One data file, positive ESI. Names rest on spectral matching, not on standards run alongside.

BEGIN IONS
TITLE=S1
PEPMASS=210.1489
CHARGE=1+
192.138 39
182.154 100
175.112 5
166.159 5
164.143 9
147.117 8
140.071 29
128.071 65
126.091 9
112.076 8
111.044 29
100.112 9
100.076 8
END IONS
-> Composition C12H20NO2+; not identified further. Retention time: 3221 s.

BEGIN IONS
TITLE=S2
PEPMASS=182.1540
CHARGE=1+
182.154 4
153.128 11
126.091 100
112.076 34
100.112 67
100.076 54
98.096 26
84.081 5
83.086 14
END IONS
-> Ion C11H20NO+, likely [M+H]+ of C11H19NO; structure open. Retention time: 3222 s.

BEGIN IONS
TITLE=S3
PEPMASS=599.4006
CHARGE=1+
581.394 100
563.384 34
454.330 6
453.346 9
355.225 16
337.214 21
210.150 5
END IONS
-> Ion C30H55N4O8+, likely [M+H]+ of C30H54N4O8; structure open. Retention time: 3265 s.
Ranked candidates for C30H54N4O8 [M+H]+: O=C(O)CCCCC(=O)NCCCCCCNC(=O)CCCCC(=O)NCCCCCCNC(=O)CCCCC(=O)O (in silico): 13%; O=C(O)CCCCCNC(=O)CCCCCNC(=O)CCCCCNC(=O)CCCCCNC(=O)CCCCC(=O)O: 5%; O=C(O)CCCCCNC(=O)CCCCCNC(=O)CCCCC(=O)NCCCCCC(=O)NCCCCCC(=O)O: 3%; not listed: 79%

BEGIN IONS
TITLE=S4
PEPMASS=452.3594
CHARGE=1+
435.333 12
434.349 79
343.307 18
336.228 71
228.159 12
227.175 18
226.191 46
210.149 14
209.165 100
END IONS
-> Ion C24H46N5O3+, likely [M+H]+ of C24H45N5O3; structure open. Retention time: 3286 s.

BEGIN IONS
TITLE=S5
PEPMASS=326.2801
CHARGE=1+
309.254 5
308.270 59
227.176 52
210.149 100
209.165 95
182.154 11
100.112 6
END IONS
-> Composition C18H36N3O2+; not identified further. Retention time: 3293 s.
Ranked candidates for C18H35N3O2 [M+H]+: O=C1CCCCC(=O)NCCCCCCNCCCCCCN1 (in silico): 14%; not listed: 86%

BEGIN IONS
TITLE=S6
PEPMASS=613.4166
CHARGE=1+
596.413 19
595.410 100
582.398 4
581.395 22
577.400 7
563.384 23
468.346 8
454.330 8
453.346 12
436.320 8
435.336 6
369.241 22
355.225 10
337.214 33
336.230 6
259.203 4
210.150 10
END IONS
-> Ion C31H57N4O8+, likely [M+H]+ of C31H56N4O8; structure open. Retention time: 3380 s.
Ranked candidates for C31H56N4O8 [M+H]+: COC(=O)CCCCC(=O)NCCCCCCNC(=O)CCCCC(=O)NCCCCCCNC(=O)CCCCC(=O)O (in silico): 16%; not listed: 84%

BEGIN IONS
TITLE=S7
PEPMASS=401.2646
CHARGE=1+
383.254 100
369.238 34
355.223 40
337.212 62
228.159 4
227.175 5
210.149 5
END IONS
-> Ion C20H37N2O6+, likely [M+H]+ of C20H36N2O6; structure open. Retention time: 3384 s.

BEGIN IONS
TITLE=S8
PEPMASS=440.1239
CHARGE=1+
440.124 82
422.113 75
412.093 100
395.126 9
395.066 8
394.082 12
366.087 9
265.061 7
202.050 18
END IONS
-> Ion C25H18N3O5+, likely [M+H]+ of C25H17N3O5; structure open. Retention time: 3406 s.

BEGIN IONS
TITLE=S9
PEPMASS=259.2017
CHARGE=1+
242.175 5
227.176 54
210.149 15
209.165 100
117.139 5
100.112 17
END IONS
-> Ion C13H27N2O3+, likely [M+H]+ of C13H26N2O3; structure open. Likely class: Fatty Acyls. Retention time: 3424 s.
Ranked candidates for C13H26N2O3 [M+H]+: methyl 6-(6-aminohexylamino)-6-oxohexanoate, COC(=O)CCCCC(=O)NCCCCCCN: 47%; 7-(6-aminohexylamino)-7-oxoheptanoic acid, NCCCCCCNC(=O)CCCCCC(=O)O: 9%; not listed: 44%

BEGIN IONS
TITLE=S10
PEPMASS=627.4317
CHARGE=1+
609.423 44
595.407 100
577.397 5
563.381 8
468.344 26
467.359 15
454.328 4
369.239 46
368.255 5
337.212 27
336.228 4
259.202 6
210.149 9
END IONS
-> Ion C32H59N4O8+, likely [M+H]+ of C32H58N4O8; structure open. Retention time: 3457 s.
Ranked candidates for C32H58N4O8 [M+H]+: COC(=O)CCCCC(=O)NCCCCCCNC(=O)CCCCC(=O)NCCCCCCNC(=O)CCCCC(=O)OC (in silico): 15%; not listed: 85%

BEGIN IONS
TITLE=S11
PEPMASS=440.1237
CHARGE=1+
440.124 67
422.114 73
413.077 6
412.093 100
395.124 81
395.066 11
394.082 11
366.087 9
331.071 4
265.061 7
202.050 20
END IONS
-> Ion C25H18N3O5+, likely [M+H]+ of C25H17N3O5; structure open. Retention time: 3471 s.

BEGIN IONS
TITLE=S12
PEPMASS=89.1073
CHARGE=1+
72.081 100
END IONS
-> Ion C4H13N2+, likely [M+H]+ of C4H12N2; structure open. Retention time: 3531 s.
Ranked candidates for C4H12N2 [M+H]+: Putrescine, NCCCCN: 47%; 1,1-Dimethylethylenediamine, CN(C)CCN: 5%; not listed: 48%

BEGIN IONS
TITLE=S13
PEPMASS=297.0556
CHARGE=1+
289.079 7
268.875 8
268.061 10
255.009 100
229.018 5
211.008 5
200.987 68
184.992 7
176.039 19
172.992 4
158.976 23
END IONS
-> imazalil, C14H14Cl2N2O, [M+H]+, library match (level 2). SMILES C=CCOC(Cn1ccnc1)c1ccc(Cl)cc1Cl. Retention time: 3553 s.

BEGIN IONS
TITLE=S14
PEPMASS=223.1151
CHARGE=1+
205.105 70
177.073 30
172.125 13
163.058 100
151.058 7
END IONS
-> Ion C13H19OS+, likely [M+H]+ of C13H18OS; structure open. Retention time: 3664 s.

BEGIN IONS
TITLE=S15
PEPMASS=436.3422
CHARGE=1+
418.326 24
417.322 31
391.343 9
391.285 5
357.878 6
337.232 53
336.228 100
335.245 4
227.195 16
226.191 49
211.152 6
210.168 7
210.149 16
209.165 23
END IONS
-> Unassigned. Retention time: 3971 s.

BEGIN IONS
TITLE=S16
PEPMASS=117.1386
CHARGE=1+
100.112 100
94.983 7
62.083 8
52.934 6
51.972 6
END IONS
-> Ion C6H17N2+, likely [M+H]+ of C6H16N2; structure open. Retention time: 4511 s.
Ranked candidates for C6H16N2 [M+H]+: 1,6-Hexanediamine, NCCCCCCN: 32%; 2-ethylbutane-1,3-diamine, CCC(CN)C(C)N: 5%; N',N'-diethylethane-1,2-diamine, CCN(CC)CCN: 4%; not listed: 59%

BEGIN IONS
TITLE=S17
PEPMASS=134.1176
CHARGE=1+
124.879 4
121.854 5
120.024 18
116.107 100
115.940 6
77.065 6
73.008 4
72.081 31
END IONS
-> Ion C6H16NO2+, likely [M+H]+ of C6H15NO2; structure open. Likely class: Organonitrogen compounds. Retention time: 4594 s.

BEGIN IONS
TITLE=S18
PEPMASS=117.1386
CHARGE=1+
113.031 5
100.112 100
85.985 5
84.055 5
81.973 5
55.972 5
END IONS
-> Ion C6H17N2+, likely [M+H]+ of C6H16N2; structure open. Retention time: 4695 s.
Ranked candidates for C6H16N2 [M+H]+: 1,6-Hexanediamine, NCCCCCCN: 47%; 2-ethylbutane-1,3-diamine, CCC(CN)C(C)N: 5%; N',N'-diethylethane-1,2-diamine, CCN(CC)CCN: 4%; not listed: 44%

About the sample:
Source given for the study: environmental samples
MS platform: LTQ Orbitrap Velos Pro
Treatment: DBNPA biocide
Microcosm type: biotic
Material: stream water
Time: day 21
Setting: Laurel stream
Health: hydraulic fracturing impacted
Data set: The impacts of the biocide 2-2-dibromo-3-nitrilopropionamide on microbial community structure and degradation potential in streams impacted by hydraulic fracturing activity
Keywords: DBNPA, small molecule, bromine, stream water, fracking, metabolite
